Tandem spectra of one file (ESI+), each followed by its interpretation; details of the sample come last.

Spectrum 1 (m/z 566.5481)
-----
252.268/6 C17H34N+;
264.269/57 C18H34N+;
278.281/5;
282.279/8 C18H36NO+;
530.531/10 C36H68NO+ (2 H2O lost);
548.541/100 C36H70NO2+ (H2O lost);
566.550/30 precursor
-----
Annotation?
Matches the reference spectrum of Cer 18:1;O2/18:0: C36H71NO3, ion [M+H]+. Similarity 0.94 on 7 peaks. Elutes at 445 s.

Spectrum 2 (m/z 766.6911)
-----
102.130/3;
285.242/1 C17H33O3+;
313.274/1 C19H37O3+;
465.394/5 C29H53O4+;
467.409/20 C29H55O4+;
493.424/29 C31H57O4+;
495.441/8 C31H59O4+;
509.454/2 C32H61O4+;
521.455/11 C33H61O4+;
523.470/10 C33H63O4+;
537.497/3;
549.489/6 C35H65O4+;
551.502/12 C35H67O4+;
577.524/10;
579.531/1;
581.529/1;
605.543/2;
748.760/3;
749.517/1;
766.691/100 precursor
-----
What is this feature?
Composition C47H92NO6+; not identified further. (p = 1.00). Elutes at 590 s.

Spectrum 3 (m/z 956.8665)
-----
261.222/1;
571.476/1 C37H63O4+;
573.490/2 C37H65O4+;
599.504/11 C39H67O4+;
601.517/2 C39H69O4+;
605.550/1 C39H73O4+;
607.567/2 C39H75O4+;
627.538/1 C41H71O4+;
629.550/1 C41H73O4+;
631.562/1;
633.582/2 C41H77O4+;
635.598/2 C41H79O4+;
655.566/4 C43H75O4+;
657.581/5 C43H77O4+;
659.596/16 C43H79O4+;
661.613/5 C43H81O4+;
683.596/2 C45H79O4+;
685.614/1 C45H81O4+;
871.770/1;
921.826/1 C61H109O5+ (H2O + NH3 lost);
939.831/11;
956.865/100 precursor
-----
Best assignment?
Composition C61H114NO6+; not identified further. (p = 1.00). Elutes at 656 s.

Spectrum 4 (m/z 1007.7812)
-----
59.063/2;
429.372/1 C29H49O2+;
623.499/1;
673.489/1;
837.663/1;
849.683/2 C57H89N2O3+ (C8H14O3 lost);
921.673/1;
922.699/17 C60H92NO6+ (C5H11N lost);
922.760/1 C62H100NO4+ (C3H3NO2 lost);
925.731/4 C61H97O6+ (C4H6N2 lost);
925.774/1;
947.586/1;
947.711/20 C63H95O6+ (C2H8N2 lost);
949.716/18 C62H95NO6+•;
954.587/1;
990.809/1;
990.866/3;
1007.780/100 precursor
-----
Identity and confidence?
Composition C65H103N2O6+; not identified further. Another ion of the same compound would help confirm this. (p = 0.95). Elutes at 584 s.

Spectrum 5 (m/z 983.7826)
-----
59.063/4;
637.511/1 C44H65N2O+;
638.519/1;
897.700/1 C59H93O6+ (C4H10N2 lost);
898.691/13 C58H92NO6+ (C5H11N lost);
901.737/1 C58H97N2O5+ (C5H6O lost);
923.690/1;
923.721/1 C60H95N2O5+ (C3H8O lost);
925.719/2 C60H95NO6+•;
966.749/1;
983.778/100 precursor
-----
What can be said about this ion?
Composition C63H103N2O6+; not identified further. Another ion of the same compound would help confirm this. (p = 0.95). Elutes at 586 s.

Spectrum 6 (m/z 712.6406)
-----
183.172/1;
343.223/2;
411.347/17 C25H47O4+;
439.379/34 C27H51O4+;
467.410/21 C29H55O4+;
495.444/38 C31H59O4+;
523.446/1;
523.472/5 C33H63O4+ (C10H23NO2 lost);
523.488/2;
551.507/9 C35H67O4+ (C8H19NO2 lost);
579.540/9 C40H69NO+•;
712.645/100 precursor
-----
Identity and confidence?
Composition C43H86NO6+; not identified further. (p = 1.00). Elutes at 569 s.

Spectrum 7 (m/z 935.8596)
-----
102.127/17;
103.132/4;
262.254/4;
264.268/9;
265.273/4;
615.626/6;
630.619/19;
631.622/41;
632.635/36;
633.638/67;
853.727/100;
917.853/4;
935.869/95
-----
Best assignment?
Unknown. Elutes at 619 s.

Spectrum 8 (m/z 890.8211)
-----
88.113/15;
575.502/3 C37H67O4+;
577.520/11 C37H69O4+;
578.530/1;
579.516/1;
579.553/1;
603.529/1;
605.546/1;
610.491/1;
617.515/1;
873.747/4;
887.993/1;
890.809/100 precursor
-----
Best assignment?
Composition C56H108NO6+; not identified further. (p = 1.00). Elutes at 608 s.

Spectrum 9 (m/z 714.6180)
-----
369.351/100 C27H45+;
395.367/10 C29H47+;
714.616/41 precursor
-----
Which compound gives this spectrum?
[M+NH4]+ of CE 22:6, C49H76O2 (rule-based lipid annotation). Elutes at 623 s.

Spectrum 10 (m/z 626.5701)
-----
296.291/11;
313.273/9 C19H37O3+;
327.293/37 C23H37N+•;
339.290/37 C21H39O3+;
353.305/8 C22H41O3+;
591.535/100 C38H71O4+ (H2O + NH3 lost);
609.546/7 C38H73O5+ (NH3 lost);
609.590/9;
626.570/71 precursor
-----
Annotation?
Composition C38H76NO5+; not identified further. (p = 1.00). Elutes at 489 s.

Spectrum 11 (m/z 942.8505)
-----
559.472/1;
573.484/1;
591.532/1;
599.501/13 C39H67O4+;
601.517/1 C39H69O4+;
615.532/1 C40H71O4+;
619.566/2 C40H75O4+;
627.535/2 C41H71O4+;
629.550/1 C41H73O4+;
641.552/1 C42H73O4+;
643.566/5 C42H75O4+;
645.581/21 C42H77O4+;
647.596/3 C42H79O4+;
655.562/1;
669.584/1 C44H77O4+;
671.592/1;
685.612/1 C45H81O4+;
884.772/2 C56H102NO6+ (C4H10 lost);
907.809/1 C60H107O5+ (H2O + NH3 lost);
924.907/1;
925.819/10 C60H109O6+ (NH3 lost);
942.847/100 precursor
-----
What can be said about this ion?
Lipid: TG 57:4 (C60H108O6, [M+NH4]+). Elutes at 647 s.

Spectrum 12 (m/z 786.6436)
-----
86.098/5;
125.000/11 C2H6O4P+;
184.073/100 C5H15NO4P+;
184.858/7;
184.963/5;
185.065/5;
185.168/5;
502.329/3;
524.371/8 C26H55NO7P+;
603.533/3;
784.094/20
-----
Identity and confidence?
Level 4: C45H89NO7P+. Elutes at 410 s.

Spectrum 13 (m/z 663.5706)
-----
102.128/4;
147.116/3;
161.133/3;
179.143/3;
243.210/3;
277.216/12 C18H29O2+;
295.225/31 C18H31O3+;
369.352/100 C27H45+;
439.201/5;
495.266/18;
551.332/16;
562.405/9;
576.418/15;
607.390/21;
663.567/70 precursor
-----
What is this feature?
C45H75O3+; most likely C45H74O3 as [M+H]+. No structure assigned. (p = 0.95). Elutes at 567 s.

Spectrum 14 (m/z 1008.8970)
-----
285.220/1 C20H29O+;
287.235/1;
369.351/1 C27H45+;
370.353/1;
425.400/1 C27H53O3+;
597.486/1 C39H65O4+;
623.503/5 C41H67O4+;
625.522/1 C41H69O4+;
661.612/1 C43H81O4+;
663.627/2 C43H83O4+;
687.627/12 C45H83O4+;
689.643/12 C45H85O4+;
709.615/1 C47H81O4+;
711.630/2 C47H83O4+;
735.627/1 C49H83O4+;
737.694/1;
738.701/2 C46H92NO5+;
991.872/6 C65H115O6+ (NH3 lost);
1008.897/100 precursor
-----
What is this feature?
[M+NH4]+ of TG 62:6, C65H114O6 (rule-based lipid annotation). Elutes at 666 s.

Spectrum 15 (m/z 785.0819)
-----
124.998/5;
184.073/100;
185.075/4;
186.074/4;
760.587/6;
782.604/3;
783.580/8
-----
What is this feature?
No confident match or formula. Elutes at 410 s.

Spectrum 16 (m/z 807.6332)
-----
184.073/14;
185.077/2;
579.536/49;
624.569/8;
720.553/35;
748.563/16 C42H80NNaO6P+ (C3H9N lost);
762.599/2;
807.635/100 precursor
-----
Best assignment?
Lipid SM 40:2;O2 (C45H89N2O6P, [M+Na]+); chains and positions are not fixed. (p = 0.96). Elutes at 433 s.

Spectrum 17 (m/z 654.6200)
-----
161.130/3;
367.337/11 C27H43+;
369.352/100 C27H45+;
654.616/25 precursor
-----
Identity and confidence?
[M+NH4]+ of CE 17:1, C44H76O2 (rule-based lipid annotation). Elutes at 651 s.

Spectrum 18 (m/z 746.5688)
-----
184.073/35 C5H15NO4P+;
427.250/4;
605.550/100 C39H73O4+ (C2H8NO4P lost)
-----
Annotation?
Composition C41H81NO8P+; not identified further. (p = 0.96). Elutes at 446 s.

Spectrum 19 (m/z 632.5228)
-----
161.131/2;
163.146/2;
203.178/2 C15H23+;
241.195/3 C18H25+;
243.210/2 C18H27+;
259.203/4;
261.221/2 C18H29O+;
269.224/2;
285.243/2 C17H33O3+;
287.236/3 C20H31O+;
311.258/27 C19H35O3+;
333.241/7;
335.257/8 C21H35O3+;
337.274/27 C21H37O3+;
339.289/25 C21H39O3+;
361.275/4 C23H37O3+;
597.488/34 C39H65O4+ (H2O + NH3 lost);
615.497/45 C39H67O5+ (NH3 lost);
632.523/100 precursor
-----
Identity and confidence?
C39H70NO5+; most likely C39H66O5 as [M+NH4]+. No structure assigned. (p = 0.95). Elutes at 420 s.

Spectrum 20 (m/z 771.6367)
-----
184.073/95 C5H15NO4P+;
185.077/6;
341.306/3;
342.308/4;
343.312/6;
628.535/21;
629.547/19;
630.543/100;
753.631/3
-----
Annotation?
Level 3: SM 39:2;O2 | C44H87N2O6P | [M+H]+. Only the total of carbons and double bonds is known. Elutes at 414 s.

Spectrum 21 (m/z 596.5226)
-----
57.074/3;
175.116/3;
249.185/5 C16H25O2+;
251.240/2;
277.182/12 C17H25O3+;
297.247/4;
299.260/16 C18H35O3+;
311.257/16 C19H35O3+;
325.274/16 C20H37O3+;
337.271/16;
339.289/3 C21H39O3+;
463.414/7 C30H55O3+ (C6H15NO2 lost);
519.476/65 C34H63O3+ (C2H7NO2 lost);
529.462/9 C35H61O3+ (CH9NO2 lost);
547.471/48 C35H63O4+ (CH7NO lost);
561.486/46 C36H65O4+ (H2O + NH3 lost);
579.499/49 C36H67O5+ (NH3 lost);
596.523/100 precursor
-----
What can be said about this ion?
Fragments are those of a diacylglycerol. Mass fits DG 33:2, C36H66O5, as [M+NH4]+. Elutes at 434 s.

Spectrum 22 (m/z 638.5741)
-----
339.290/100 C21H39O3+;
603.535/84 C39H71O4+ (H2O + NH3 lost);
621.547/11 C39H73O5+ (NH3 lost);
638.573/39 precursor
-----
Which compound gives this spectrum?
C39H76NO5+; most likely C39H72O5 as [M+NH4]+. No structure assigned. (p = 1.00). Elutes at 479 s.

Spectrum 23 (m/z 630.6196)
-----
250.249/2;
252.271/1;
262.254/19 C18H32N+;
264.268/15 C18H34N+;
280.263/3 C18H34NO+;
282.279/2 C18H36NO+;
600.606/2 C41H78NO+ (CH2O lost);
612.606/8 C42H78NO+ (H2O lost);
630.619/100 precursor
-----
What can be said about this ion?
Composition C42H80NO2+; not identified further. (p = 1.00). Elutes at 618 s.

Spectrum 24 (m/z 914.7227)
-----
285.226/1;
311.257/1 C19H35O3+;
339.293/1;
569.459/5 C37H61O4+;
577.521/1 C37H69O4+;
593.460/1;
595.472/8 C39H63O4+;
597.486/2 C39H65O4+;
599.502/1 C39H67O4+;
601.520/6 C39H69O4+;
603.537/3 C39H71O4+;
613.484/3 C39H65O5+;
615.494/10;
617.514/6 C39H69O5+;
623.503/1 C41H67O4+;
641.510/1;
643.471/1 C43H63O4+;
647.500/2 C43H67O4+;
669.492/1 C45H65O4+;
879.749/4;
897.754/11;
914.735/100 precursor
-----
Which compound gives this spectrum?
[M+NH4]+ of TG 56:11, C59H92O6 (rule-based lipid annotation). Elutes at 571 s.

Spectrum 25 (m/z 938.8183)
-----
264.269/2 C18H34N+;
265.270/1;
339.292/1 C21H39O3+;
591.532/9 C38H71O4+;
593.549/1 C38H73O4+;
605.550/4 C39H73O4+;
617.547/8;
619.564/2 C40H75O4+;
623.505/1 C41H67O4+;
625.522/2 C41H69O4+;
632.637/3 C42H82NO2+;
633.636/13 C46H81+;
634.640/14 C46H82+•;
637.518/2 C42H69O4+;
639.537/6 C42H71O4+;
641.551/1 C42H73O4+;
651.532/6 C43H71O4+;
665.551/1 C44H73O4+;
856.744/1 C54H98NO6+ (C6H10 lost);
920.876/1;
921.790/9 C60H105O6+ (NH3 lost);
938.818/100 precursor
-----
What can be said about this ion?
Composition C60H108NO6+; not identified further. (p = 0.96). Elutes at 630 s.

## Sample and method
Species: Rattus norvegicus
Run details: material: plasma; method: RP LC-QTOF; treatment: 8 weeks exercise training; time: 106 week of age; sex: Female; strain: low responder to training (LRT)
Dataset: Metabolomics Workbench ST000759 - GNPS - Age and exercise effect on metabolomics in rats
Keywords: Metabolomics Workbench, ST000759, MS analysis
